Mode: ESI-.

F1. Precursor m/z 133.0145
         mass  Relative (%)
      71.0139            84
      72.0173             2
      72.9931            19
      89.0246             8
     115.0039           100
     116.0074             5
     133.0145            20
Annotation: Ion formula C4H5O5-; adduct and structure open. Likely class: Hydroxy acids and derivatives. Collision energy 27.5.
Fragment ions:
  133.0145 C4H5O5- (precursor)
  115.0039 C4H3O4- (H2O lost)
  89.0246 C3H5O3- (CO2 lost)
  72.9931 C2HO3- (C2H4O2 lost)
  71.0139 C3H3O2- (CH2O3 lost)

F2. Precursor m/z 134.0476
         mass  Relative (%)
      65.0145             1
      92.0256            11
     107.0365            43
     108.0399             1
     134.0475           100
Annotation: Adenine, C5H5N5, [M-H]-, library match (level 2). SMILES Nc1nc[nH]c2ncnc1-2. Collision energy 27.5.
Fragment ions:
  134.0475 C5H4N5- (precursor)
  107.0365 C4H3N4- (HCN lost)
  92.0256 C4H2N3- (CH2N2 lost)
  65.0145 C3HN2- (C2H3N3 lost)

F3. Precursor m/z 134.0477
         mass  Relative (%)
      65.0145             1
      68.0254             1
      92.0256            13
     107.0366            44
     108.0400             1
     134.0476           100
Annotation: [M-H]- of Adenine (C5H5N5); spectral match. Nc1nc[nH]c2ncnc1-2 No standard was run, so an isomer is possible. Collision energy 27.5.
Fragment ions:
  134.0476 C5H4N5- (precursor)
  107.0366 C4H3N4- (HCN lost)
  92.0256 C4H2N3- (CH2N2 lost)
  65.0145 C3HN2- (C2H3N3 lost)

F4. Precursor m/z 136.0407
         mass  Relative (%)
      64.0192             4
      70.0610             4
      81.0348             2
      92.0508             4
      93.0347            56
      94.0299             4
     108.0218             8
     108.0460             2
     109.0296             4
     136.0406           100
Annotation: C7H6NO2-; most likely C7H7NO2 as [M-H]-. No structure assigned. Collision energy 27.5.
Structure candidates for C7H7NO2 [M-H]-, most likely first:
  4-Hydroxybenzamide, NC(=O)c1ccc(O)cc1 (7%)
  3-hydroxybenzamide, NC(=O)c1cccc(O)c1 (5%)
  3-(nitrosomethyl)phenol, O=NCc1cccc(O)c1 (5%)
  salicylamide, NC(=O)c1ccccc1O (5%)
  Salicylaldehyde oxime, O=NCc1ccccc1O (3%)
  something else (75%)
Fragment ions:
  136.0406 C7H6NO2- (precursor)
  109.0296 C6H5O2- (HCN lost)
  108.0218 C6H4O2-•
  94.0299 C5H4NO- (C2H2O lost)
  93.0347 C6H5O- (HNCO lost)
  92.0508 C6H6N- (CO2 lost)
  81.0348 C5H5O- (C2HNO lost)
  64.0192 C4H2N- (C3H4O2 lost)

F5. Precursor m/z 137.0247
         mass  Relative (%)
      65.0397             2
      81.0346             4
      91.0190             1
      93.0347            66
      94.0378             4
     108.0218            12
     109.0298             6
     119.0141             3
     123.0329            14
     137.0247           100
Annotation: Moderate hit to 4-Hydroxybenzoic acid, O=C(O)c1ccc(O)cc1; C7H6O3 as [M-H]-. The formula is firmer than the structure. Class: Benzene and substituted derivatives. Collision energy 27.5.
Fragment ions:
  137.0247 C7H5O3- (precursor)
  109.0298 C6H5O2- (CO lost)
  108.0218 C6H4O2-•
  93.0347 C6H5O- (CO2 lost)
  81.0346 C5H5O- (C2O2 lost)
  65.0397 C5H5- (C2O3 lost)

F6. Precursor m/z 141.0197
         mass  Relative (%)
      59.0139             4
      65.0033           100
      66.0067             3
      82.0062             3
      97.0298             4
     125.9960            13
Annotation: Ion formula C6H5O4-; adduct and structure open. Collision energy 27.5.
Fragment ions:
  65.0033 C4HO- (C2H4O3 lost)
  59.0139 C2H3O2- (C4H2O2 lost)

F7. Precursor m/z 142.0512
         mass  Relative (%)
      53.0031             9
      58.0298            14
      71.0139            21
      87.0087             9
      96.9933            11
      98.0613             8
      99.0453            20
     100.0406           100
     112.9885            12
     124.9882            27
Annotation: C6H8NO3-; most likely C6H9NO3 as [M-H]-. No structure assigned. Collision energy 27.5.
Structure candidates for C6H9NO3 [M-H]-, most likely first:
  1-acetylazetidine-2-carboxylic acid, CC(=O)N1CCC1C(=O)O (15%)
  2-acetamidobut-2-enoic acid, CC=C(NC(C)=O)C(=O)O (8%)
  1-acetamidocyclopropane-1-carboxylic acid, CC(=O)NC1(C(=O)O)CC1 (3%)
  something else (74%)
Fragment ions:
  100.0406 C4H6NO2- (C2H2O lost)
  99.0453 C5H7O2- (HNCO lost)
  98.0613 C5H8NO- (CO2 lost)
  96.9933 C4HO3- (C2H7N lost)
  87.0087 C3H3O3- (C3H5N lost)
  71.0139 C3H3O2- (C3H5NO lost)
  58.0298 C2H4NO- (C4H4O2 lost)
  53.0031 C3HO- (C3H7NO2 lost)

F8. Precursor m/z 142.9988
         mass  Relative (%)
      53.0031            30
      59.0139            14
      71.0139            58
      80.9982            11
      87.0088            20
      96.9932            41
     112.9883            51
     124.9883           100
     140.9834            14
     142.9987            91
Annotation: Ion formula C5H3O5-; adduct and structure open. Collision energy 27.5.
Fragment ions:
  142.9987 C5H3O5- (precursor)
  112.9883 C4HO4- (CH2O lost)
  96.9932 C4HO3- (CH2O2 lost)
  87.0088 C3H3O3- (C2O2 lost)
  80.9982 C4HO2- (CH2O3 lost)
  71.0139 C3H3O2- (C2O3 lost)
  59.0139 C2H3O2- (C3O3 lost)
  53.0031 C3HO- (C2H2O4 lost)

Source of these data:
Source given for the study: Platycodon grandiflorus
Instrument: Q Exactive
Title: Reference metabolome of Platycodon grandiflorus, several tissues, redundant spectra removed
